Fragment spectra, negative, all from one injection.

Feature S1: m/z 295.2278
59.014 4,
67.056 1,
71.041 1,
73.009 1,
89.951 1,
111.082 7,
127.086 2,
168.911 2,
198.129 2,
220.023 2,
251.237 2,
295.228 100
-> The ion is C18H31O3-. CE 27.5.
Assigned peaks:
  59.014 = C2H3O2-
  67.056 = C5H7-
  111.082 = C7H11O- (C11H20O2 lost)
  295.228 = C18H31O3- (precursor)

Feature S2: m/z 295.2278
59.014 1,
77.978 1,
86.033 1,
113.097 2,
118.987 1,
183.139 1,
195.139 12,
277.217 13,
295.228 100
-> The ion is C18H31O3-. Likely class: Fatty Acyls. CE 27.5.
Assigned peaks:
  59.014 = C2H3O2-
  113.097 = C7H13O- (C11H18O2 lost)
  183.139 = C11H19O2- (C7H12O lost)
  195.139 = C12H19O2- (C6H12O lost)
  277.217 = C18H29O2- (H2O lost)
  295.228 = C18H31O3- (precursor)

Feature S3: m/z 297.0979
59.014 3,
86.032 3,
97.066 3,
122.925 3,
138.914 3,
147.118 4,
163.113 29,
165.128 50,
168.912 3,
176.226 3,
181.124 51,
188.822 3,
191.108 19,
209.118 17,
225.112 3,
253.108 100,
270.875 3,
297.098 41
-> Ion C14H17O7-, likely [M-H]- of C14H18O7; structure open. CE 27.5.
Assigned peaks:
  147.118 = C11H15- (C3H2O7 lost)
  163.113 = C11H15O- (C3H2O6 lost)
  165.128 = C11H17O- (C3O6 lost)
  181.124 = C11H17O2- (C3O5 lost)
  191.108 = C12H15O2- (C2H2O5 lost)
  209.118 = C12H17O3- (C2O4 lost)
  253.108 = C13H17O5- (CO2 lost)
  297.098 = C14H17O7- (precursor)

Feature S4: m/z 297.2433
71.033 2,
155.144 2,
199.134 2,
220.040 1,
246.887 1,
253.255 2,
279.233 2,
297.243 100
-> The ion is C18H33O3-. Likely class: Fatty Acyls. CE 27.5.
Assigned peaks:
  155.144 = C10H19O- (C8H14O2 lost)
  199.134 = C11H19O3- (C7H14 lost)
  253.255 = C17H33O- (CO2 lost)
  279.233 = C18H31O2- (H2O lost)
  297.243 = C18H33O3- (precursor)

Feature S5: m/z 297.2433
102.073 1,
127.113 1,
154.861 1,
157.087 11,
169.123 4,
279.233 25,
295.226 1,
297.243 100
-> The ion is C18H33O3-. Likely class: Fatty Acyls. CE 27.5.
Assigned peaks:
  127.113 = C8H15O- (C10H18O2 lost)
  157.087 = C8H13O3- (C10H20 lost)
  169.123 = C10H17O2- (C8H16O lost)
  279.233 = C18H31O2- (H2O lost)
  297.243 = C18H33O3- (precursor)

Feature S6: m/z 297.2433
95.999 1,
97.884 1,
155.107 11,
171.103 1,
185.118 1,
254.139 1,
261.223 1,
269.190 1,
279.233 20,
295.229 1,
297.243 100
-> The ion is C18H33O3-. Likely class: Fatty Acyls. CE 27.5.
Assigned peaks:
  155.107 = C9H15O2- (C9H18O lost)
  171.103 = C9H15O3- (C9H18 lost)
  185.118 = C10H17O3- (C8H16 lost)
  261.223 = C18H29O- (2 H2O lost)
  279.233 = C18H31O2- (H2O lost)
  297.243 = C18H33O3- (precursor)

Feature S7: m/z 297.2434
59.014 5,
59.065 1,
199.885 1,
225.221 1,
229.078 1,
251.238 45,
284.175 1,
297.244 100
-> The ion is C18H33O3-. Likely class: Fatty Acyls. CE 27.5.
Assigned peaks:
  59.014 = C2H3O2-
  251.238 = C17H31O- (CH2O2 lost)
  297.244 = C18H33O3- (precursor)

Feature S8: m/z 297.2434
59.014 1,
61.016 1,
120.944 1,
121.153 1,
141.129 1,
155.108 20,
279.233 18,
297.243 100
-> The ion is C18H33O3-. Likely class: Fatty Acyls. CE 27.5.
Assigned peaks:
  59.014 = C2H3O2-
  141.129 = C9H17O- (C9H16O2 lost)
  155.108 = C9H15O2- (C9H18O lost)
  279.233 = C18H31O2- (H2O lost)
  297.243 = C18H33O3- (precursor)

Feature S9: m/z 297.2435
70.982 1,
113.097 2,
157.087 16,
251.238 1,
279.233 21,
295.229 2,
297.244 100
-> The ion is C18H33O3-. Likely class: Fatty Acyls. CE 27.5.
Assigned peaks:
  113.097 = C7H13O- (C11H20O2 lost)
  157.087 = C8H13O3- (C10H20 lost)
  251.238 = C17H31O- (CH2O2 lost)
  279.233 = C18H31O2- (H2O lost)
  297.244 = C18H33O3- (precursor)

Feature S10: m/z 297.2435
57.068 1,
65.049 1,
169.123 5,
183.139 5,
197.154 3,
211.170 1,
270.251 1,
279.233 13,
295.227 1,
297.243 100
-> The ion is C18H33O3-. Likely class: Fatty Acyls. CE 27.5.
Assigned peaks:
  169.123 = C10H17O2- (C8H16O lost)
  183.139 = C11H19O2- (C7H14O lost)
  197.154 = C12H21O2- (C6H12O lost)
  279.233 = C18H31O2- (H2O lost)
  297.243 = C18H33O3- (precursor)

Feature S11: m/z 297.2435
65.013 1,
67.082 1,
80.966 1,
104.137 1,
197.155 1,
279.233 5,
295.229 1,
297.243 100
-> The ion is C18H33O3-. CE 27.5.
Assigned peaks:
  197.155 = C12H21O2- (C6H12O lost)
  279.233 = C18H31O2- (H2O lost)
  297.243 = C18H33O3- (precursor)

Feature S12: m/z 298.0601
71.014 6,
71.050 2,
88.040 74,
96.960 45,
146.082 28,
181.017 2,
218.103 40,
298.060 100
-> Ion C9H16NO8S-, likely [M-H]- of C9H17NO8S; structure open. Likely class: Carboxylic acids and derivatives. CE 27.5.
Assigned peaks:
  71.014 = C3H3O2-
  88.040 = C3H6NO2-
  96.960 = HO4S-
  146.082 = C6H12NO3- (C3H4O5S lost)
  218.103 = C9H16NO5- (SO3 lost)
  298.060 = C9H16NO8S- (precursor)
Possible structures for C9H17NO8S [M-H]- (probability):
  CC(C)(COS(=O)(=O)O)C(O)C(=O)NCCC(=O)O (in silico), p=15%
  CC(C)(CO)C(O)C(=O)NCCC(=O)OS(=O)(=O)O, p=7%
  CC(C)(CO)C(OS(=O)(=O)O)C(=O)NCCC(=O)O (in silico), p=6%
  none of these, p=72%

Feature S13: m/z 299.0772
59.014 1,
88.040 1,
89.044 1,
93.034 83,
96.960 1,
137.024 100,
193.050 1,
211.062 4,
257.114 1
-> Ion C13H15O8-, likely [M-H]- of C13H16O8; structure open. Likely class: Organooxygen compounds. CE 27.5.
Assigned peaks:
  93.034 = C6H5O-
  137.024 = C7H5O3- (C6H10O5 lost)
  211.062 = C10H11O5- (C3H4O3 lost)
Possible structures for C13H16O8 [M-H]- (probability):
  Benzoic acid + 1O, O-Hex, O=C(O)c1ccc(OC2OC(CO)C(O)C(O)C2O)cc1, p=15%
  none of these, p=85%

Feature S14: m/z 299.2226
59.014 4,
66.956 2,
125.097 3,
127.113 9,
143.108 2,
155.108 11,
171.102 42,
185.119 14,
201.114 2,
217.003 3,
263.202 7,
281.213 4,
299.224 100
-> The ion is C17H31O4-. CE 27.5.
Assigned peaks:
  59.014 = C2H3O2-
  125.097 = C8H13O- (C9H18O3 lost)
  127.113 = C8H15O- (C9H16O3 lost)
  143.108 = C8H15O2- (C9H16O2 lost)
  155.108 = C9H15O2- (C8H16O2 lost)
  171.102 = C9H15O3- (C8H16O lost)
  185.119 = C10H17O3- (C7H14O lost)
  201.114 = C10H17O4- (C7H14 lost)
  263.202 = C17H27O2- (2 H2O lost)
  281.213 = C17H29O3- (H2O lost)
  299.224 = C17H31O4- (precursor)

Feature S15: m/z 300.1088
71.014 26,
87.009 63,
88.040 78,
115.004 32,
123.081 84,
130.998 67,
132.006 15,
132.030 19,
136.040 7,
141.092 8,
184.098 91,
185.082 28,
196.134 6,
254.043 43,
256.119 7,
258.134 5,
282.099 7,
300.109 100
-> Ion C13H18NO7-, likely [M-H]- of C13H19NO7; structure open. Likely class: Carboxylic acids and derivatives. CE 27.5.
Assigned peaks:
  71.014 = C3H3O2-
  87.009 = C3H3O3-
  88.040 = C3H6NO2-
  115.004 = C4H3O4- (C9H15NO3 lost)
  123.081 = C8H11O- (C5H7NO6 lost)
  130.998 = C4H3O5- (C9H15NO2 lost)
  132.030 = C4H6NO4- (C9H12O3 lost)
  136.040 = C7H6NO2- (C6H12O5 lost)
  141.092 = C8H13O2- (C5H5NO5 lost)
  184.098 = C9H14NO3- (C4H4O4 lost)
  185.082 = C9H13O4- (C4H5NO3 lost)
  254.043 = C11H10O7-•
  282.099 = C13H16NO6- (H2O lost)
  300.109 = C13H18NO7- (precursor)

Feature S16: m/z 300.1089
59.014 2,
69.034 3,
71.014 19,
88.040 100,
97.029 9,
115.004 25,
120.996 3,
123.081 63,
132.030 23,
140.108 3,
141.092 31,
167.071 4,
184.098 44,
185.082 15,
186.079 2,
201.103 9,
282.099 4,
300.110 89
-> Ion C13H18NO7-, likely [M-H]- of C13H19NO7; structure open. Likely class: Carboxylic acids and derivatives. CE 27.5.
Assigned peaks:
  71.014 = C3H3O2-
  88.040 = C3H6NO2-
  97.029 = C5H5O2-
  115.004 = C4H3O4- (C9H15NO3 lost)
  123.081 = C8H11O- (C5H7NO6 lost)
  132.030 = C4H6NO4- (C9H12O3 lost)
  141.092 = C8H13O2- (C5H5NO5 lost)
  184.098 = C9H14NO3- (C4H4O4 lost)
  185.082 = C9H13O4- (C4H5NO3 lost)
  282.099 = C13H16NO6- (H2O lost)
  300.110 = C13H18NO7- (precursor)

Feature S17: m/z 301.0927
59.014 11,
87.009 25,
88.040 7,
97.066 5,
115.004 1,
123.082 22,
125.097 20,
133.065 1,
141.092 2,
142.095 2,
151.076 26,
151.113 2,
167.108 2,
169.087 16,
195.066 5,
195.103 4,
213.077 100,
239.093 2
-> The ion is C13H17O8-. CE 27.5.
Assigned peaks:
  59.014 = C2H3O2-
  87.009 = C3H3O3-
  97.066 = C6H9O-
  123.082 = C8H11O- (C5H6O7 lost)
  125.097 = C8H13O- (C5H4O7 lost)
  151.076 = C9H11O2- (C4H6O6 lost)
  169.087 = C9H13O3- (C4H4O5 lost)
  195.066 = C10H11O4- (C3H6O4 lost)
  213.077 = C10H13O5- (C3H4O3 lost)

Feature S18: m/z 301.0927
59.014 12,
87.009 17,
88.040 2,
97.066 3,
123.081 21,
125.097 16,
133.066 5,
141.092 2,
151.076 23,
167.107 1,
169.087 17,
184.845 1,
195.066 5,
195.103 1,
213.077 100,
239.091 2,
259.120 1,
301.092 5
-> Ion C13H17O8-, likely [M-H]- of C13H18O8; structure open. CE 27.5.
Assigned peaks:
  59.014 = C2H3O2-
  87.009 = C3H3O3-
  123.081 = C8H11O- (C5H6O7 lost)
  125.097 = C8H13O- (C5H4O7 lost)
  133.066 = C9H9O- (C4H8O7 lost)
  151.076 = C9H11O2- (C4H6O6 lost)
  169.087 = C9H13O3- (C4H4O5 lost)
  195.066 = C10H11O4- (C3H6O4 lost)
  213.077 = C10H13O5- (C3H4O3 lost)
  301.092 = C13H17O8- (precursor)

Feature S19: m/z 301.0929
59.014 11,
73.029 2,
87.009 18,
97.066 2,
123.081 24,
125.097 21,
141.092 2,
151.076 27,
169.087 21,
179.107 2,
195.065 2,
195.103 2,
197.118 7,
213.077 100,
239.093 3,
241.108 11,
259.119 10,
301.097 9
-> Ion C13H17O8-, likely [M-H]- of C13H18O8; structure open. CE 27.5.
Assigned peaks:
  59.014 = C2H3O2-
  87.009 = C3H3O3-
  123.081 = C8H11O- (C5H6O7 lost)
  125.097 = C8H13O- (C5H4O7 lost)
  151.076 = C9H11O2- (C4H6O6 lost)
  169.087 = C9H13O3- (C4H4O5 lost)
  213.077 = C10H13O5- (C3H4O3 lost)

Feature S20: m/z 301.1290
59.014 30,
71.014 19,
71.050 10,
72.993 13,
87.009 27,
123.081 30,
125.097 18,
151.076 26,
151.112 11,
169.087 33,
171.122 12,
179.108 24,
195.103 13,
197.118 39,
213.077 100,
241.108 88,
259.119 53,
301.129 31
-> The ion is C14H21O7-. CE 27.5.
Assigned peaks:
  59.014 = C2H3O2-
  71.014 = C3H3O2-
  71.050 = C4H7O-
  72.993 = C2HO3-
  87.009 = C3H3O3-
  123.081 = C8H11O- (C6H10O6 lost)
  125.097 = C8H13O- (C6H8O6 lost)
  151.076 = C9H11O2- (C5H10O5 lost)
  151.112 = C10H15O- (C4H6O6 lost)
  169.087 = C9H13O3- (C5H8O4 lost)
  179.108 = C11H15O2- (C3H6O5 lost)
  195.103 = C11H15O3- (C3H6O4 lost)
  197.118 = C11H17O3- (C3H4O4 lost)
  213.077 = C10H13O5- (C4H8O2 lost)
  241.108 = C12H17O5- (C2H4O2 lost)
  259.119 = C12H19O6- (C2H2O lost)
  301.129 = C14H21O7- (precursor)

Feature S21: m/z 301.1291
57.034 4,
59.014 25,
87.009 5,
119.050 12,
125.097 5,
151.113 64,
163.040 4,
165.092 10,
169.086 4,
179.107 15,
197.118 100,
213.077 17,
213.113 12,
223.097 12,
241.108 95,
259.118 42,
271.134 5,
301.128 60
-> The ion is C14H21O7-. CE 27.5.
Assigned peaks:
  57.034 = C3H5O-
  59.014 = C2H3O2-
  87.009 = C3H3O3-
  119.050 = C8H7O- (C6H14O6 lost)
  125.097 = C8H13O- (C6H8O6 lost)
  151.113 = C10H15O- (C4H6O6 lost)
  165.092 = C10H13O2- (C4H8O5 lost)
  169.086 = C9H13O3- (C5H8O4 lost)
  179.107 = C11H15O2- (C3H6O5 lost)
  197.118 = C11H17O3- (C3H4O4 lost)
  213.077 = C10H13O5- (C4H8O2 lost)
  213.113 = C11H17O4- (C3H4O3 lost)
  223.097 = C12H15O4- (C2H6O3 lost)
  241.108 = C12H17O5- (C2H4O2 lost)
  259.118 = C12H19O6- (C2H2O lost)
  301.128 = C14H21O7- (precursor)

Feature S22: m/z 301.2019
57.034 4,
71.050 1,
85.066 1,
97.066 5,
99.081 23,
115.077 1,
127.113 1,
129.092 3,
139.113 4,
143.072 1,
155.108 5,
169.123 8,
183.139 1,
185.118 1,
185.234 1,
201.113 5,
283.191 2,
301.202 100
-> The ion is C16H29O5-. CE 27.5.
Assigned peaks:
  57.034 = C3H5O-
  71.050 = C4H7O-
  85.066 = C5H9O-
  97.066 = C6H9O-
  99.081 = C6H11O-
  127.113 = C8H15O- (C8H14O4 lost)
  129.092 = C7H13O2- (C9H16O3 lost)
  139.113 = C9H15O- (C7H14O4 lost)
  143.072 = C7H11O3- (C9H18O2 lost)
  155.108 = C9H15O2- (C7H14O3 lost)
  169.123 = C10H17O2- (C6H12O3 lost)
  183.139 = C11H19O2- (C5H10O3 lost)
  185.118 = C10H17O3- (C6H12O2 lost)
  201.113 = C10H17O4- (C6H12O lost)
  283.191 = C16H27O4- (H2O lost)
  301.202 = C16H29O5- (precursor)

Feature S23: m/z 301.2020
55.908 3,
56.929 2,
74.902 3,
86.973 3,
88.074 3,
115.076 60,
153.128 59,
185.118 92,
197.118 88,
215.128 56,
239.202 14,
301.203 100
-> Ion C16H29O5-, likely [M-H]- of C16H30O5; structure open. Likely class: Fatty Acyls. CE 27.5.
Assigned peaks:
  115.076 = C6H11O2- (C10H18O3 lost)
  153.128 = C10H17O- (C6H12O4 lost)
  185.118 = C10H17O3- (C6H12O2 lost)
  197.118 = C11H17O3- (C5H12O2 lost)
  215.128 = C11H19O4- (C5H10O lost)
  239.202 = C15H27O2- (CH2O3 lost)
  301.203 = C16H29O5- (precursor)

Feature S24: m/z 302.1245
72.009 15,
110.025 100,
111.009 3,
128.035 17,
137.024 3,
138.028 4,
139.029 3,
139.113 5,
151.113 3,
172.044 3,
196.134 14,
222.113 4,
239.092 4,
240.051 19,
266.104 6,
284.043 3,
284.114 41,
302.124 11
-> Tentative composition C13H20NO7-. CE 27.5.
Assigned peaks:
  72.009 = C2H2NO2-
  110.025 = C5H4NO2- (C8H16O5 lost)
  128.035 = C5H6NO3- (C8H14O4 lost)
  139.113 = C9H15O- (C4H5NO6 lost)
  196.134 = C11H18NO2- (C2H2O5 lost)
  240.051 = C10H10NO6- (C3H10O lost)
  266.104 = C13H16NO5- (2 H2O lost)
  284.114 = C13H18NO6- (H2O lost)
  302.124 = C13H20NO7- (precursor)

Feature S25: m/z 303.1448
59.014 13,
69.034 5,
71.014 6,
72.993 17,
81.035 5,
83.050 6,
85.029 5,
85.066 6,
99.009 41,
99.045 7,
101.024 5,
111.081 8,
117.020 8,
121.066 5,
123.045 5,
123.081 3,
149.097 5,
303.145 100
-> Ion C14H23O7-, likely [M-H]- of C14H24O7; structure open. CE 27.5.
Assigned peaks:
  59.014 = C2H3O2-
  69.034 = C4H5O-
  71.014 = C3H3O2-
  72.993 = C2HO3-
  81.035 = C5H5O-
  83.050 = C5H7O-
  85.029 = C4H5O2-
  85.066 = C5H9O-
  99.009 = C4H3O3-
  99.045 = C5H7O2-
  101.024 = C4H5O3-
  111.081 = C7H11O- (C7H12O6 lost)
  117.020 = C4H5O4- (C10H18O3 lost)
  121.066 = C8H9O- (C6H14O6 lost)
  123.045 = C7H7O2- (C7H16O5 lost)
  123.081 = C8H11O- (C6H12O6 lost)
  149.097 = C10H13O- (C4H10O6 lost)
  303.145 = C14H23O7- (precursor)

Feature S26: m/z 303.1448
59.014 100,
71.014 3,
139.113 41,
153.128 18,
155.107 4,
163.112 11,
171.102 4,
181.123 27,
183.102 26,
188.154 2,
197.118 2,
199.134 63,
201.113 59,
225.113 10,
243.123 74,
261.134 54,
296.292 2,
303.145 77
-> The ion is C14H23O7-. CE 27.5.
Assigned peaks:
  59.014 = C2H3O2-
  139.113 = C9H15O- (C5H8O6 lost)
  153.128 = C10H17O- (C4H6O6 lost)
  163.112 = C11H15O- (C3H8O6 lost)
  181.123 = C11H17O2- (C3H6O5 lost)
  183.102 = C10H15O3- (C4H8O4 lost)
  199.134 = C11H19O3- (C3H4O4 lost)
  201.113 = C10H17O4- (C4H6O3 lost)
  225.113 = C12H17O4- (C2H6O3 lost)
  243.123 = C12H19O5- (C2H4O2 lost)
  261.134 = C12H21O6- (C2H2O lost)
  303.145 = C14H23O7- (precursor)

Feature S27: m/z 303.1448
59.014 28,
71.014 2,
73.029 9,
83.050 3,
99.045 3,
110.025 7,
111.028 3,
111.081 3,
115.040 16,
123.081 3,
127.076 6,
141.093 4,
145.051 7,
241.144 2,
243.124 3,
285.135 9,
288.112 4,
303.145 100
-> The ion is C14H23O7-. CE 27.5.
Assigned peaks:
  59.014 = C2H3O2-
  71.014 = C3H3O2-
  73.029 = C3H5O2-
  83.050 = C5H7O-
  99.045 = C5H7O2-
  111.081 = C7H11O- (C7H12O6 lost)
  115.040 = C5H7O3- (C9H16O4 lost)
  123.081 = C8H11O- (C6H12O6 lost)
  127.076 = C7H11O2- (C7H12O5 lost)
  141.093 = C8H13O2- (C6H10O5 lost)
  145.051 = C6H9O4- (C8H14O3 lost)
  241.144 = C13H21O4- (CH2O3 lost)
  243.124 = C12H19O5- (C2H4O2 lost)
  285.135 = C14H21O6- (H2O lost)
  303.145 = C14H23O7- (precursor)

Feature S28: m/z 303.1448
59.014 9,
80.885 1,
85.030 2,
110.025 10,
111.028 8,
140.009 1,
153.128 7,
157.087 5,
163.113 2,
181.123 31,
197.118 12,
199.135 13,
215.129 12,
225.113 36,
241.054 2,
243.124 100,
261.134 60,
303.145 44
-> The ion is C14H23O7-. CE 27.5.
Assigned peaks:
  59.014 = C2H3O2-
  153.128 = C10H17O- (C4H6O6 lost)
  157.087 = C8H13O3- (C6H10O4 lost)
  181.123 = C11H17O2- (C3H6O5 lost)
  197.118 = C11H17O3- (C3H6O4 lost)
  199.135 = C11H19O3- (C3H4O4 lost)
  215.129 = C11H19O4- (C3H4O3 lost)
  225.113 = C12H17O4- (C2H6O3 lost)
  243.124 = C12H19O5- (C2H4O2 lost)
  261.134 = C12H21O6- (C2H2O lost)
  303.145 = C14H23O7- (precursor)

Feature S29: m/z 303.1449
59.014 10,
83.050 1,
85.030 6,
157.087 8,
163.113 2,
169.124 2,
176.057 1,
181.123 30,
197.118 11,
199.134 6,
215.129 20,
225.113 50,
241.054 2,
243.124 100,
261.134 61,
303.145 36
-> The ion is C14H23O7-. CE 27.5.
Assigned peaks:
  59.014 = C2H3O2-
  85.030 = C4H5O2-
  157.087 = C8H13O3- (C6H10O4 lost)
  181.123 = C11H17O2- (C3H6O5 lost)
  197.118 = C11H17O3- (C3H6O4 lost)
  199.134 = C11H19O3- (C3H4O4 lost)
  215.129 = C11H19O4- (C3H4O3 lost)
  225.113 = C12H17O4- (C2H6O3 lost)
  243.124 = C12H19O5- (C2H4O2 lost)
  261.134 = C12H21O6- (C2H2O lost)
  303.145 = C14H23O7- (precursor)

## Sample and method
Source given for the study: Selaginella moellendorffii
Acquired on: Q Exactive
Study: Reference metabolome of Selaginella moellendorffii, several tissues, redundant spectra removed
